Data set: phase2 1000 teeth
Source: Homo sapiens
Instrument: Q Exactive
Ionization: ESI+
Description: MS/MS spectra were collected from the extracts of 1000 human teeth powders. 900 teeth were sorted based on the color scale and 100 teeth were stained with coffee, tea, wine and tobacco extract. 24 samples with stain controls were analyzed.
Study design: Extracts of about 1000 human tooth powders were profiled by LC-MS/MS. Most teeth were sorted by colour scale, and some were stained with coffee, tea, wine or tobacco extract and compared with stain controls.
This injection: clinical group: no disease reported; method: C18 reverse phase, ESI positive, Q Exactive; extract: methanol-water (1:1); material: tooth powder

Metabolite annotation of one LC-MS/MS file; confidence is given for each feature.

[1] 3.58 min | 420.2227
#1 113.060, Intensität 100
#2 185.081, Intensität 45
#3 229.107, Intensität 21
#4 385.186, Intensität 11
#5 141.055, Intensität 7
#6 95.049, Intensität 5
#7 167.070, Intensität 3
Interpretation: Ion C19H34NO9+, likely [M+NH4]+ of C19H30O9; structure open.
Peak assignments: 385.186 = C19H29O8+ (H2O + NH3 lost); 229.107 = C11H17O5+; 185.081 = C9H13O4+; 141.055 = C7H9O3+; 113.060 = C6H9O2+; 95.049 = C6H7O+

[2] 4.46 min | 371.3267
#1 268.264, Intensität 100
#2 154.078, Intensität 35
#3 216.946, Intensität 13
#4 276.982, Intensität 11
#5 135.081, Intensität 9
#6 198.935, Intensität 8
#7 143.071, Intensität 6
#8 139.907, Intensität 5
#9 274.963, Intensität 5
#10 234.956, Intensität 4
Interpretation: Composition C21H43N2O3+; not identified further.
Peak assignments: 268.264 = C17H34NO+; 143.071 = C7H11O3+; 135.081 = C9H11O+

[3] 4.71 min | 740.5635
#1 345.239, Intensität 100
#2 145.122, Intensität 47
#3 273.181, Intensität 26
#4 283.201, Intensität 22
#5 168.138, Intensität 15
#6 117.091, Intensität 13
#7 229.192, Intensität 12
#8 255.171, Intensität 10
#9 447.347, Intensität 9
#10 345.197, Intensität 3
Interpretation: No annotation.

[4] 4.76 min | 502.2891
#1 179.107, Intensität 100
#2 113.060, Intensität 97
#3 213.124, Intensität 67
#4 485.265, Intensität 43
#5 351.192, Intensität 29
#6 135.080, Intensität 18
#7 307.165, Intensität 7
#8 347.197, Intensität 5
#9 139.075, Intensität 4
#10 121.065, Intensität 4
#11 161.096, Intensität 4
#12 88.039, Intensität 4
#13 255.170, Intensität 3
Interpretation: Composition C27H40N3O6+; not identified further.
Peak assignments: 485.265 = C27H37N2O6+ (NH3 lost); 351.192 = C18H27N2O5+; 347.197 = C19H27N2O4+; 307.165 = C16H23N2O4+; 213.124 = C10H17N2O3+; 179.107 = C11H15O2+; 139.075 = C8H11O2+; 135.080 = C9H11O+; 113.060 = C6H9O2+

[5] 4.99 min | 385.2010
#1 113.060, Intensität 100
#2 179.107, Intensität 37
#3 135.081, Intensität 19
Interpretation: Ion C23H29O5+, likely [M+H]+ of C23H28O5; structure open. Likely class: Benzene and substituted derivatives.
Structure candidates for C23H28O5 [M+H]+, most likely first: C=C(C)C(=O)OCCOc1ccc(C(C)(C)c2ccc(OCCO)cc2)cc1 (in silico): 0.19; none of these: 0.81
Peak assignments: 179.107 = C11H15O2+; 135.081 = C9H11O+; 113.060 = C6H9O2+

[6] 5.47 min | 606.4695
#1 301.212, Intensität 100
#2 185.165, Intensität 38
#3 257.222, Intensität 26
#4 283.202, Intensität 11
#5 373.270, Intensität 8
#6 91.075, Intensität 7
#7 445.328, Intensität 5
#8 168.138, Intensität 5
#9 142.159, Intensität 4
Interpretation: No confident match or formula.

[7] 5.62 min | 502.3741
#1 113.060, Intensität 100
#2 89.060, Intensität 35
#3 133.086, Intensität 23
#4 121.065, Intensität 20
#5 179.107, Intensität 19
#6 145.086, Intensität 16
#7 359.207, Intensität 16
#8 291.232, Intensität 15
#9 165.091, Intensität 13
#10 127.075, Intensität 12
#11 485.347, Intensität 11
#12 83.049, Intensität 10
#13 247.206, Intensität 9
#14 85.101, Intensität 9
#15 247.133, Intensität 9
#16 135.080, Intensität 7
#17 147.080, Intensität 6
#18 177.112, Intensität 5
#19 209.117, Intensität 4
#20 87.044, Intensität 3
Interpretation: Ion C27H52NO7+, likely [M+NH4]+ of C27H48O7; structure open.
Structure candidates for C27H48O7 [M+NH4]+, most likely first: CCCCCCCCCc1ccc(OCCOCCOCCOCCOCCOCCO)cc1: 0.05; CCCCCCC(C)(C)c1ccc(OCCOCCOCCOCCOCCOCCO)cc1: 0.04; CCCCCCCCCc1ccccc1OCCOCCOCCOCCOCCOCCO: 0.03; none of these: 0.88
Peak assignments: 485.347 = C27H49O7+ (NH3 lost); 359.207 = C18H31O7+; 247.206 = C17H27O+; 247.133 = C15H19O3+; 209.117 = C12H17O3+; 179.107 = C11H15O2+; 165.091 = C10H13O2+; 147.080 = C10H11O+; 145.086 = C7H13O3+; 135.080 = C9H11O+; 127.075 = C7H11O2+; 121.065 = C8H9O+; 113.060 = C6H9O2+; 85.101 = C6H13+; 83.049 = C5H7O+

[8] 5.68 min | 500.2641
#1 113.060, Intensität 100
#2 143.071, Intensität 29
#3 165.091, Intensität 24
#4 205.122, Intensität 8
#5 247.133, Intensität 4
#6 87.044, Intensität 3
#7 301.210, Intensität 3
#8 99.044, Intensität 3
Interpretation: Ion C28H38NO7+, likely [M+NH4]+ of C28H34O7; structure open. Likely class: Benzene and substituted derivatives.
Structure candidates for C28H34O7 [M+NH4]+, most likely first: C=C(C)C(=O)OCCOc1ccc(C(C)(C)c2ccc(OCC(O)COC(=O)C(=C)C)cc2)cc1: 0.14; C=C(C)C(=O)OCCOc1ccc(C(C)(C)c2ccc(OCCOC(=O)C(=C)COC)cc2)cc1 (in silico): 0.06; none of these: 0.80
Peak assignments: 247.133 = C15H19O3+; 205.122 = C13H17O2+; 165.091 = C10H13O2+; 143.071 = C7H11O3+; 113.060 = C6H9O2+

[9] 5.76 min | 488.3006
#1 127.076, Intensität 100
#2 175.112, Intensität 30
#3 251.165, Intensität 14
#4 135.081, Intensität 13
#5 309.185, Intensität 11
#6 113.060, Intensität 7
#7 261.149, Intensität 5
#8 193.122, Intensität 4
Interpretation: Ion C28H42NO6+, likely [M+NH4]+ of C28H38O6; structure open. Likely class: Benzene and substituted derivatives.
Peak assignments: 309.185 = C21H25O2+; 261.149 = C16H21O3+; 251.165 = C15H23O3+; 175.112 = C12H15O+; 135.081 = C9H11O+; 127.076 = C7H11O2+; 113.060 = C6H9O2+

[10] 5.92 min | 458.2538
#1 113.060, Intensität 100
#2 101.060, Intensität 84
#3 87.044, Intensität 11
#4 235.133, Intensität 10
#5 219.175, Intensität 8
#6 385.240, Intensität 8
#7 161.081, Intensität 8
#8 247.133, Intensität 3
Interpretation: Ion C26H36NO6+, likely [M+NH4]+ of C26H32O6; structure open.
Structure candidates for C26H32O6 [M+NH4]+, most likely first: C=C(C)C(=O)OCCOc1ccc(C(C)(C)c2ccc(OCCOC(=O)CC)cc2)cc1 (in silico): 0.12; C=CC(=O)OC(C)COc1ccc(C(C)(C)c2ccc(OCC(C)OC(C)=O)cc2)cc1 (in silico): 0.04; none of these: 0.84
Peak assignments: 235.133 = C14H19O3+; 219.175 = C15H23O+; 161.081 = C7H13O4+; 113.060 = C6H9O2+; 101.060 = C5H9O2+; 87.044 = C4H7O2+

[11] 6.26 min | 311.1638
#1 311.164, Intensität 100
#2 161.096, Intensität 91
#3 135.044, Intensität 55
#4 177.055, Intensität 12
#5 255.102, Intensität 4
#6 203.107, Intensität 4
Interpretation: [M+H]+, C20H22O3, COc1ccc(C(=O)CC(=O)c2ccc(C(C)(C)C)cc2)cc1, Avobenzone [level 2]. Belongs to Phenylpropanoids and polyketides / Linear 1,3-diarylpropanoids.
Peak assignments: 311.164 = precursor; 255.102 = C16H15O3+ (C4H8 lost); 203.107 = C13H15O2+; 177.055 = C10H9O3+; 161.096 = C11H13O+; 135.044 = C8H7O2+ methylenedioxybenzyl or methoxybenzoyl

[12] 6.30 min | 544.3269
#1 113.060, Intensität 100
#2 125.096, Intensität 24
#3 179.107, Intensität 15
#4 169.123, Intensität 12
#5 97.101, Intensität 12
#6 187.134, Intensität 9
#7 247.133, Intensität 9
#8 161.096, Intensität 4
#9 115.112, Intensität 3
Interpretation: Ion C31H46NO7+, likely [M+NH4]+ of C31H42O7; structure open. Likely class: Benzene and substituted derivatives.
Peak assignments: 247.133 = C15H19O3+; 187.134 = C10H19O3+; 179.107 = C11H15O2+; 169.123 = C10H17O2+; 161.096 = C11H13O+; 125.096 = C8H13O+; 113.060 = C6H9O2+; 97.101 = C7H13+

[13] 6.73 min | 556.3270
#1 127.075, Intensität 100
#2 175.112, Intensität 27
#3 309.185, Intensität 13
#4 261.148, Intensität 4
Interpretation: Ion C32H46NO7+, likely [M+NH4]+ of C32H42O7; structure open. Likely class: Benzene and substituted derivatives.
Structure candidates for C32H42O7 [M+NH4]+, most likely first: C=C(C)C(=O)OC(C)COc1ccc(C(C)(C)c2ccc(OCC(C)OCC(C)OC(=O)C(=C)C)cc2)cc1 (in silico): 0.16; none of these: 0.84
Peak assignments: 309.185 = C21H25O2+; 175.112 = C12H15O+; 127.075 = C7H11O2+
